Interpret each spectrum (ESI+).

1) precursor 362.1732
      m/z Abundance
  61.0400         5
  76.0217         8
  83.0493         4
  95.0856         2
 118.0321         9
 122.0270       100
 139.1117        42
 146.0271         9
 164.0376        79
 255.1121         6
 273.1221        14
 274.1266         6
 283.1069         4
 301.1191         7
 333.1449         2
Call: No annotation. Retention time: 3.4 min.

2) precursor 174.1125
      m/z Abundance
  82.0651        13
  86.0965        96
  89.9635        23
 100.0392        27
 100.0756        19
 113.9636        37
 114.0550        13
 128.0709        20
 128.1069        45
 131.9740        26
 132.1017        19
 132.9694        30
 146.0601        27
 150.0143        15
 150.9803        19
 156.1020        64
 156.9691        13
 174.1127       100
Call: Ion C8H16NO3+, likely [M+H]+ of C8H15NO3; structure open. Estimated probability 0.95. Retention time: 3.4 min.
Candidates for C8H15NO3 [M+H]+, with the chance of each: N-acetyl-l-leucine, CC(=O)NC(CC(C)C)C(=O)O (0.12) | N-Acetyl-allo-isoleucine, CCC(C)C(NC(C)=O)C(=O)O (0.04) | N-acetyl-d-norleucine, CCCCC(NC(C)=O)C(=O)O (0.04) | other (0.80)
Peak formulas, by exact mass: 82.0651 C5H8N+ | 86.0965 C5H12N+ | 100.0392 C4H6NO2+ | 100.0756 C5H10NO+ | 114.0550 C5H8NO2+ | 128.0709 C6H10NO2+ | 128.1069 C7H14NO+ | 132.1017 C6H14NO2+ | 156.1020 C8H14NO2+ | 174.1127 C8H16NO3+ precursor

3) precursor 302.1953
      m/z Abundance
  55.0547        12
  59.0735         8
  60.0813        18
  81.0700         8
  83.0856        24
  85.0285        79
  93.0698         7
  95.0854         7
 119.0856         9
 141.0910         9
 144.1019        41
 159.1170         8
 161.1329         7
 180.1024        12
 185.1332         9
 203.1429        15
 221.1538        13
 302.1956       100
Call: Lipid: CAR 8:1;O (C15H27NO5, [M+H]+). Retention time: 3.5 min.
Peak formulas, by exact mass: 55.0547 C4H7+ | 60.0813 C3H10N+ | 81.0700 C6H9+ | 83.0856 C6H11+ | 85.0285 C4H5O2+ | 93.0698 C7H9+ | 95.0854 C7H11+ | 119.0856 C9H11+ | 141.0910 C8H13O2+ | 144.1019 C7H14NO2+ | 159.1170 C12H15+ | 161.1329 C12H17+ | 185.1332 C14H17+ | 203.1429 C14H19O+ | 221.1538 C14H21O2+ | 302.1956 C15H28NO5+ precursor

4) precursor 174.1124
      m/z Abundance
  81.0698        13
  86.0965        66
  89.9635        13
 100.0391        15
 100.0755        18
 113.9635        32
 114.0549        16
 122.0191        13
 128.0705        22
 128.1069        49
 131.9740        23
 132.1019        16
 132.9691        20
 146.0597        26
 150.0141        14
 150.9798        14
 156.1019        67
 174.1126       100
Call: Ion C8H16NO3+, likely [M+H]+ of C8H15NO3; structure open. Estimated probability 0.95. Retention time: 3.9 min.
Candidates for C8H15NO3 [M+H]+, with the chance of each: N-acetyl-l-leucine, CC(=O)NC(CC(C)C)C(=O)O (0.12) | N-Acetyl-allo-isoleucine, CCC(C)C(NC(C)=O)C(=O)O (0.04) | N-acetyl-d-norleucine, CCCCC(NC(C)=O)C(=O)O (0.04) | other (0.80)
Peak formulas, by exact mass: 81.0698 C6H9+ | 86.0965 C5H12N+ | 100.0391 C4H6NO2+ | 100.0755 C5H10NO+ | 114.0549 C5H8NO2+ | 128.0705 C6H10NO2+ | 128.1069 C7H14NO+ | 132.1019 C6H14NO2+ | 156.1019 C8H14NO2+ | 174.1126 C8H16NO3+ precursor

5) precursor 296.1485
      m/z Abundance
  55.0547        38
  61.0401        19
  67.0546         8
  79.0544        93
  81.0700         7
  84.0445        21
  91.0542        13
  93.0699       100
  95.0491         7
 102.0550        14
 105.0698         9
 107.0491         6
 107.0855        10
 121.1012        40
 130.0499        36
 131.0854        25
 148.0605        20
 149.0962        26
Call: Ion C15H22NO5+, likely [M+H]+ of C15H21NO5; structure open. Class: Carboxylic acids and derivatives. Estimated probability 0.91. Retention time: 4.1 min.
Peak formulas, by exact mass: 55.0547 C4H7+ | 67.0546 C5H7+ | 79.0544 C6H7+ | 81.0700 C6H9+ | 84.0445 C4H6NO+ | 91.0542 C7H7+ | 93.0699 C7H9+ | 95.0491 C6H7O+ | 102.0550 C4H8NO2+ | 105.0698 C8H9+ | 107.0491 C7H7O+ | 107.0855 C8H11+ | 121.1012 C9H13+ | 130.0499 C5H8NO3+ | 131.0854 C10H11+ | 148.0605 C5H10NO4+ | 149.0962 C10H13O+

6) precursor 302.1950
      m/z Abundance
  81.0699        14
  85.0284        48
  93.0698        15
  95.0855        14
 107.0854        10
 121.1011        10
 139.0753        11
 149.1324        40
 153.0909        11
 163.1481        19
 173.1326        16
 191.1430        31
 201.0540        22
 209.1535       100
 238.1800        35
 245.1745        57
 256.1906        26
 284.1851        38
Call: [M+H]+ of CAR 8:1;O, C15H27NO5 (rule-based lipid annotation). Only the carbons, unsaturation and extra oxygens of the chain are known. Retention time: 4.3 min.
Peak formulas, by exact mass: 81.0699 C6H9+ | 85.0284 C4H5O2+ | 93.0698 C7H9+ | 95.0855 C7H11+ | 107.0854 C8H11+ | 121.1011 C9H13+ | 139.0753 C8H11O2+ | 149.1324 C11H17+ | 153.0909 C9H13O2+ | 163.1481 C12H19+ | 173.1326 C13H17+ | 191.1430 C13H19O+ | 209.1535 C13H21O2+ | 238.1800 C14H24NO2+ | 245.1745 C13H25O4+ | 256.1906 C14H26NO3+ | 284.1851 C15H26NO4+

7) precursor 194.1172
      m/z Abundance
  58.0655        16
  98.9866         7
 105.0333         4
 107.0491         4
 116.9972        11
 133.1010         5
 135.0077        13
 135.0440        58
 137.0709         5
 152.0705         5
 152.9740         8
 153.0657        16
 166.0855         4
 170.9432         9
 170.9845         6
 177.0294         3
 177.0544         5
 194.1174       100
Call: Ion formula C11H16NO2+; adduct and structure open. Estimated probability 0.96. Retention time: 4.4 min.
Peak formulas, by exact mass: 58.0655 C3H8N+ | 105.0333 C7H5O+ | 107.0491 C7H7O+ | 133.1010 C10H13+ | 135.0440 C8H7O2+ | 152.0705 C8H10NO2+ | 166.0855 C9H12NO2+ | 194.1174 C11H16NO2+ precursor

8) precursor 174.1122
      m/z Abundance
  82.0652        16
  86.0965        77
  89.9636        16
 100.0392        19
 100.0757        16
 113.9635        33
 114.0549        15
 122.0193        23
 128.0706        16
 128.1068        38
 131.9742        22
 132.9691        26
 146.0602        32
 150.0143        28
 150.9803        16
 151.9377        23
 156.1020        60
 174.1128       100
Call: Ion C8H16NO3+, likely [M+H]+ of C8H15NO3; structure open. Estimated probability 0.95. Retention time: 4.7 min.
Candidates for C8H15NO3 [M+H]+, with the chance of each: N-acetyl-l-leucine, CC(=O)NC(CC(C)C)C(=O)O (0.12) | N-Acetyl-allo-isoleucine, CCC(C)C(NC(C)=O)C(=O)O (0.04) | N-acetyl-d-norleucine, CCCCC(NC(C)=O)C(=O)O (0.04) | other (0.80)
Peak formulas, by exact mass: 82.0652 C5H8N+ | 86.0965 C5H12N+ | 100.0392 C4H6NO2+ | 100.0757 C5H10NO+ | 114.0549 C5H8NO2+ | 128.0706 C6H10NO2+ | 128.1068 C7H14NO+ | 156.1020 C8H14NO2+ | 174.1128 C8H16NO3+ precursor

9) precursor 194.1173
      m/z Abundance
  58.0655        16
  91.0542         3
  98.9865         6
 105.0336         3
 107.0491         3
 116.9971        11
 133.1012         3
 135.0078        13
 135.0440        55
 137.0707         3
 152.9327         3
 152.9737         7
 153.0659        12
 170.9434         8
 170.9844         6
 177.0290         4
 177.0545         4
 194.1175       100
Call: Ion formula C11H16NO2+; adduct and structure open. Estimated probability 0.96. Retention time: 4.9 min.
Peak formulas, by exact mass: 58.0655 C3H8N+ | 91.0542 C7H7+ | 105.0336 C7H5O+ | 107.0491 C7H7O+ | 133.1012 C10H13+ | 135.0440 C8H7O2+ | 194.1175 C11H16NO2+ precursor

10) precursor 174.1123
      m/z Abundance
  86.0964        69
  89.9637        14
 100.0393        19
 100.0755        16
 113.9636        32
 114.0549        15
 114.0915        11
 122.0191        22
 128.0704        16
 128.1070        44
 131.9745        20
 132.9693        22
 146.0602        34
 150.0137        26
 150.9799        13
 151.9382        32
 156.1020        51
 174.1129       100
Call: Ion C8H16NO3+, likely [M+H]+ of C8H15NO3; structure open. Estimated probability 0.94. Retention time: 5.2 min.
Peak formulas, by exact mass: 86.0964 C5H12N+ | 100.0393 C4H6NO2+ | 100.0755 C5H10NO+ | 114.0549 C5H8NO2+ | 114.0915 C6H12NO+ | 128.0704 C6H10NO2+ | 128.1070 C7H14NO+ | 156.1020 C8H14NO2+ | 174.1129 C8H16NO3+ precursor

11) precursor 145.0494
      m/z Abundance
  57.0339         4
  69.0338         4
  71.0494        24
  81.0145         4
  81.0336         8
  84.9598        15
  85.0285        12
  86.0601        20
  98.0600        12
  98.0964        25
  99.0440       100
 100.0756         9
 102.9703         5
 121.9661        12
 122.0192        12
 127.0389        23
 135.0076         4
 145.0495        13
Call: Ion formula C6H9O4+; adduct and structure open. Estimated probability 1.00. Retention time: 5.3 min.
Peak formulas, by exact mass: 71.0494 C4H7O+ | 81.0336 C5H5O+ | 85.0285 C4H5O2+ | 99.0440 C5H7O2+ | 127.0389 C6H7O3+ | 145.0495 C6H9O4+ precursor

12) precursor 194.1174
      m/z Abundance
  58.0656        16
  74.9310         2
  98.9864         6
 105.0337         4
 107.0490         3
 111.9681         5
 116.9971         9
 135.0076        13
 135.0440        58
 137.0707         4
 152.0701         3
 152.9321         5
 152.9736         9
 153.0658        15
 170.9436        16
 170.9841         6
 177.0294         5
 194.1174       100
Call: Ion formula C11H16NO2+; adduct and structure open. Estimated probability 0.96. Retention time: 5.4 min.
Peak formulas, by exact mass: 58.0656 C3H8N+ | 105.0337 C7H5O+ | 107.0490 C7H7O+ | 135.0440 C8H7O2+ | 152.0701 C8H10NO2+ | 194.1174 C11H16NO2+ precursor

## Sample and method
Sample origin: Homo sapiens
Acquired on: Q Exactive
Sample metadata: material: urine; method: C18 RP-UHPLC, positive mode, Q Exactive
Title: IIN - Seed Urine Data
Tags: Urine, Diabetes, Human
